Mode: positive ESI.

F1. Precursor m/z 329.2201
147.0440 5 C9H7O2+
176.1042 100 C9H15NNaO+
177.1081 9
194.1148 5 C9H17NNaO2+
223.0746 22
224.0788 4
237.0908 10
251.0695 20
The ion is C18H30N2NaO2+. Observed at 3.6 min.

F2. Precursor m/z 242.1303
115.0542 8 C9H7+
116.0616 17 C9H8+•
132.0811 4 C9H10N+
133.0886 6
143.0615 4
151.0302 15
153.0305 8
154.1216 7 C9H16NO+
168.0570 100 C9H11ClN+
169.0601 9
170.0549 22
C13H20ClNO, seen as [M+H]+; assigned to threo-Dihydrobupropion, CC(NC(C)(C)C)C(O)c1cccc(Cl)c1. Observed at 3.6 min.
Chance of each structure for C13H20ClNO [M+H]+: threo-Dihydrobupropion, CC(NC(C)(C)C)C(O)c1cccc(Cl)c1 0.91 | none of these 0.09

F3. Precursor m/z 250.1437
91.0539 6 C7H7+
95.0857 12 C7H11+
97.0279 45 C5H5O2+
109.1008 6 C8H13+
114.0561 4
119.0842 5
136.1127 6 C9H14N+
137.0956 13 C9H13O+
138.1279 48 C9H16N+
152.1087 6
154.1223 100 C9H16NO+
155.1251 8
164.1065 10 C10H14NO+
166.1222 75 C10H16NO+
167.1244 7
180.1373 9 C11H18NO+
196.1313 9
204.1377 10 C13H18NO+
208.1332 13 C12H18NO2+
222.1492 8 C13H20NO2+
232.1335 22 C14H18NO2+
250.1434 64 C14H20NO3+ precursor
The ion is C14H20NO3+. Observed at 3.4 min.

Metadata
Source: Homo sapiens
Instrument: maXis
Preparation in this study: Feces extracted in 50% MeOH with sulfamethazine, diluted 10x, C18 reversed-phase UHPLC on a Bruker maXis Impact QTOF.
Sample: extract: 50% methanol; material: feces; clinical group: HIV infection with opioid and methamphetamine addiction; method: C18 RP-UHPLC, Bruker maXis Impact; treatment: with buffer
Data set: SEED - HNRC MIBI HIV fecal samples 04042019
Tags: CMI, SEED, HIV, fecal, Human
